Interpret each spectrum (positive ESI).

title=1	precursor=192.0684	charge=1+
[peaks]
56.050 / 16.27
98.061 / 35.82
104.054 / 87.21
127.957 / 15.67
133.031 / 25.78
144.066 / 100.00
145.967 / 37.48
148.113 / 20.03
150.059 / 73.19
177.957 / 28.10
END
Likely formula C7H13NO3S ([M+H]+, ion C7H14NO3S+). Likely class: Carboxylic acids and derivatives. RT 5.3 min. Collision energy 30.
Annotated peaks: 150.059 C5H12NO2S+ loss of C2H2O; 144.066 C6H10NO3+ loss of CH4S; 133.031 C5H9O2S+ loss of C2H5NO; 104.054 C4H10NS+ loss of C3H4O3; 98.061 C5H8NO+ loss of C2H6O2S; 56.050 C3H6N+

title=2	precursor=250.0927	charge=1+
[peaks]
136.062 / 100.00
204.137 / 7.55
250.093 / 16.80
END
Ion formula C10H12N5O3+; adduct and structure open. This ion alone may not settle the call. RT 3.9 min. Collision energy 30.
Annotated peaks: 250.093 C10H12N5O3+ (precursor); 136.062 C5H6N5+

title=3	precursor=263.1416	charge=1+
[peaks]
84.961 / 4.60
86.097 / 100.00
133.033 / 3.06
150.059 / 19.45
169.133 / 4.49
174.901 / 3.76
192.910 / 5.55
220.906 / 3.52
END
H-Ile-Met-OH, C11H22N2O3S, [M+H]+, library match (level 2). SMILES CCC(C)C(N)C(=O)NC(CCSC)C(=O)O Stereochemistry is not determined. Class: Organic acids and derivatives / Carboxylic acids and derivatives. RT 5.7 min. Collision energy 30.
Annotated peaks: 150.059 C5H12NO2S+; 133.033 C5H9O2S+; 86.097 C5H12N+

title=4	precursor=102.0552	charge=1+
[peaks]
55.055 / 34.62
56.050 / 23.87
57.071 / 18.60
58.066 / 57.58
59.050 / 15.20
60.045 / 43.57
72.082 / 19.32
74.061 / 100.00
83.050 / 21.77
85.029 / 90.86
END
Likely formula C4H7NO2 ([M+H]+, ion C4H8NO2+). RT 3.3 min. Collision energy 30.
Annotated peaks: 85.029 C4H5O2+ loss of NH3; 74.061 C3H8NO+ loss of CO; 60.045 C2H6NO+ loss of C2H2O; 59.050 C3H7O+ loss of HNCO; 58.066 C3H8N+ loss of CO2; 56.050 C3H6N+ loss of CH2O2
Chance of each structure for C4H7NO2 [M+H]+: Acetoacetamide, CC(=O)CC(N)=O (0.35); none of these (0.65)

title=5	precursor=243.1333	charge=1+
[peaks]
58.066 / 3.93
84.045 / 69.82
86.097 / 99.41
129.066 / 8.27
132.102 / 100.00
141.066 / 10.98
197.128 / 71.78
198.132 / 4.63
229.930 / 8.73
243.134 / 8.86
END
Ion formula C11H19N2O4+; adduct and structure open. Likely class: Carboxylic acids and derivatives. RT 4.6 min. Collision energy 30.
Annotated peaks: 243.134 C11H19N2O4+ (precursor); 141.066 C6H9N2O2+; 132.102 C6H14NO2+; 129.066 C5H9N2O2+; 86.097 C5H12N+; 84.045 C4H6NO+

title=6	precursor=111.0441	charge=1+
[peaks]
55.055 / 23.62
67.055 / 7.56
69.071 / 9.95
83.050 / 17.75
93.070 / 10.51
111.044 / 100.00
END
Likely formula C6H6O2 ([M+H]+, ion C6H7O2+). RT 5.0 min. Collision energy 30.
Annotated peaks: 111.044 C6H7O2+ (precursor); 83.050 C5H7O+ loss of CO; 67.055 C5H7+ loss of CO2; 55.055 C4H7+ loss of C2O2
Chance of each structure for C6H6O2 [M+H]+: Hydroquinone, Oc1ccc(O)cc1 (0.22); Resorcinol, Oc1cccc(O)c1 (0.12); Catechol, Oc1ccccc1O (0.07); none of these (0.59)

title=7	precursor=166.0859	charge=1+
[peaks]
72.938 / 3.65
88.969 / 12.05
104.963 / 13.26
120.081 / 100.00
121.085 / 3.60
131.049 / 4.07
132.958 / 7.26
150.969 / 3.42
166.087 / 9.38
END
Ion formula C9H12NO2+; adduct and structure open. Likely class: Carboxylic acids and derivatives. Possibly formed in the source. RT 4.1 min. Collision energy 30.
Annotated peaks: 166.087 C9H12NO2+ (precursor); 131.049 C9H7O+ loss of H2O + NH3; 120.081 C8H10N+ loss of CH2O2

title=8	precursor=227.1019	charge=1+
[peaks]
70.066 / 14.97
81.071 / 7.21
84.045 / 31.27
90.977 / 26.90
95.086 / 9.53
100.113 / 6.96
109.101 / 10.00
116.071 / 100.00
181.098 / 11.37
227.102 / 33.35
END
Likely formula C10H14N2O4 ([M+H]+, ion C10H15N2O4+). Likely class: Carboxylic acids and derivatives. RT 4.2 min. Collision energy 30.
Annotated peaks: 227.102 C10H15N2O4+ (precursor); 181.098 C9H13N2O2+ loss of CH2O2; 116.071 C5H10NO2+; 109.101 C8H13+; 95.086 C7H11+; 84.045 C4H6NO+; 81.071 C6H9+; 70.066 C4H8N+

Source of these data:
Sample origin: Homo sapiens
Acquired on: Agilent 6545 QTOF
Sample: material: breast cancer cells; extract: 80% methanol; genotype: KDM2B knockdown (shKDM2B); strain: MDA-MB-231; chromatography: Reversed phase; Agilent InfityLab Poroshell 120 SB-C18 (100 x 2.1mm, 2.7um)
Title: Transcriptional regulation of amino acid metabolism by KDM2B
